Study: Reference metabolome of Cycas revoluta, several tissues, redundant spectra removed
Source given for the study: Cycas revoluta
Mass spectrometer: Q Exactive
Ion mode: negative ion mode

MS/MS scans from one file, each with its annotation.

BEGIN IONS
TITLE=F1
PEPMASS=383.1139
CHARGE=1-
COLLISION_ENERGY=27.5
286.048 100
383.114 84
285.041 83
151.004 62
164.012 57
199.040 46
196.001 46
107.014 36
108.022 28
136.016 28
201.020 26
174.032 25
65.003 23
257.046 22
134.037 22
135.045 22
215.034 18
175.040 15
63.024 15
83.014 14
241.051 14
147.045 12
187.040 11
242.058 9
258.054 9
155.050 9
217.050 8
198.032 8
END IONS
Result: Main product ions: 285.041 C15H9O6-, 257.046 C14H9O5-, 199.040 C12H7O3-, 65.003 C4HO-. C21H19O7-; most likely C21H20O7 as [M-H]-. No structure assigned.

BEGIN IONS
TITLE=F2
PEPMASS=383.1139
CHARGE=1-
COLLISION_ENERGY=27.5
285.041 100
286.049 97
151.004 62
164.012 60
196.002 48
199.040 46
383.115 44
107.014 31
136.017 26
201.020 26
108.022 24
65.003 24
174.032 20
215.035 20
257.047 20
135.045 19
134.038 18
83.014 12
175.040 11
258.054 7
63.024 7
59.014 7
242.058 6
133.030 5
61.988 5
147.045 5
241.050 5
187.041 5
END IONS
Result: Assigned ions: 285.041 C15H9O6-, 199.040 C12H7O3-. C21H19O7-; most likely C21H20O7 as [M-H]-. No structure assigned.

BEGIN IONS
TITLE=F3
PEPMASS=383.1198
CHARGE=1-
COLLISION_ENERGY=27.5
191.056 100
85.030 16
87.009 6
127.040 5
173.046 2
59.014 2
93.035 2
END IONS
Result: Ion formula C14H23O12-; adduct and structure open. Likely class: Organooxygen compounds.

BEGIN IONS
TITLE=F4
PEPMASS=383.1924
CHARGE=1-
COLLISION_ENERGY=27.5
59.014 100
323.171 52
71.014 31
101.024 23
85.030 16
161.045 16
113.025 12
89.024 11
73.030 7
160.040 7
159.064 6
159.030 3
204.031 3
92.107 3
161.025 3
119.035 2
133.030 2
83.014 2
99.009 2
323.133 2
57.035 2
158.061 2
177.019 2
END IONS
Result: Ion formula C16H31O10-; adduct and structure open. Likely class: Fatty Acyls.

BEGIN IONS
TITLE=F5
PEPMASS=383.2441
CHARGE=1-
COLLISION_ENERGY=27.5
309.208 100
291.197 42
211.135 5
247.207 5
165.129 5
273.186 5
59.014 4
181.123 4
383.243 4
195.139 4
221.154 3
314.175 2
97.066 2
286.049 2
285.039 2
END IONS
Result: Assigned ions: 309.208 C18H29O4-, 291.197 C18H27O3-, 211.135 C12H19O3-. Ion formula C21H35O6-; adduct and structure open. Likely class: Fatty Acyls.

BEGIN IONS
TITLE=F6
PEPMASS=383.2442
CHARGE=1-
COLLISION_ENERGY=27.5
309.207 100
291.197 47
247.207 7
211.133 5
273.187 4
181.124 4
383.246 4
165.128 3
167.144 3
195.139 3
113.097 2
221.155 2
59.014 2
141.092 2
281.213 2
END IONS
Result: Ion formula C21H35O6-; adduct and structure open. Likely class: Fatty Acyls.

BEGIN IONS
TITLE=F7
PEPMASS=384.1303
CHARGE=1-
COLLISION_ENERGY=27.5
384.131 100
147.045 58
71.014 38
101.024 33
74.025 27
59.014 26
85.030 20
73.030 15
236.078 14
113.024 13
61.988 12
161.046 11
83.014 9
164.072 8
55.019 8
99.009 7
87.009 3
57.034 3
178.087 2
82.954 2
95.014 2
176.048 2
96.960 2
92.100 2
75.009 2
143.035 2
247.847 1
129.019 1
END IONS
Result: Ion formula C17H22NO9-; adduct and structure open.

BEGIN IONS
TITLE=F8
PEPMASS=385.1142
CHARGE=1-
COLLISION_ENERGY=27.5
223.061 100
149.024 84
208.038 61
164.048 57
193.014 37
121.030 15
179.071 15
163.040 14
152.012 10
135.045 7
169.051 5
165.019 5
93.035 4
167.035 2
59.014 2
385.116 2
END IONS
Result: C17H21O10-; most likely C17H22O10 as [M-H]-. No structure assigned.
Structure candidates for C17H22O10 [M-H]-, most likely first: Sinapic acid O-glucoside, COc1cc(C=CC(=O)O)cc(OC)c1OC1OC(CO)C(O)C(O)C1O (0.49) | Sinapoylhexoside, COc1cc(C=CC(=O)OC2OC(CO)C(O)C(O)C2O)cc(OC)c1O (0.16) | other (0.35)

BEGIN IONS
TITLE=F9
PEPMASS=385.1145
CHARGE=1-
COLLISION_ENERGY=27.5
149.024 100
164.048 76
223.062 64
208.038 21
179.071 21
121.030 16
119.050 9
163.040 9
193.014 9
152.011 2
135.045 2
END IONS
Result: C17H21O10-; most likely C17H22O10 as [M-H]-. No structure assigned.
Structure candidates for C17H22O10 [M-H]-, most likely first: Sinapic acid O-glucoside, COc1cc(C=CC(=O)O)cc(OC)c1OC1OC(CO)C(O)C(O)C1O (0.49) | Sinapoylhexoside, COc1cc(C=CC(=O)OC2OC(CO)C(O)C(O)C2O)cc(OC)c1O (0.16) | other (0.35)

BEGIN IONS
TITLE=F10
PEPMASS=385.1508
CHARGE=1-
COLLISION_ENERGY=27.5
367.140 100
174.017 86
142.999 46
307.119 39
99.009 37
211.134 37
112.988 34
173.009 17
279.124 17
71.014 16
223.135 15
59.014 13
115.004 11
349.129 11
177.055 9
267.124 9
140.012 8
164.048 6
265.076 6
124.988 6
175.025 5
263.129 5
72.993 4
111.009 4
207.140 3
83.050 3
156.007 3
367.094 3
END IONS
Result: C18H25O9-; most likely C18H26O9 as [M-H]-. No structure assigned.

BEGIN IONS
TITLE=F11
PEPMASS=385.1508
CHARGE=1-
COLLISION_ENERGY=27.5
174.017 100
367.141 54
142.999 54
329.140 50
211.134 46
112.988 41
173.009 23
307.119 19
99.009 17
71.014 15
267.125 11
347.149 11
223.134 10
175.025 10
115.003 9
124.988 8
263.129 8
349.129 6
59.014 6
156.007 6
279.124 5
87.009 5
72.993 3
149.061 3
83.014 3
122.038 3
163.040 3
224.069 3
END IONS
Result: C18H25O9-; most likely C18H26O9 as [M-H]-. No structure assigned.

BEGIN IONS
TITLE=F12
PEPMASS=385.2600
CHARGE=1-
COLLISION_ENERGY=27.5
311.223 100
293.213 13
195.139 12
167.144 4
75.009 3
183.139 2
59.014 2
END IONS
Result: Ion formula C21H37O6-; adduct and structure open. Likely class: Fatty Acyls.
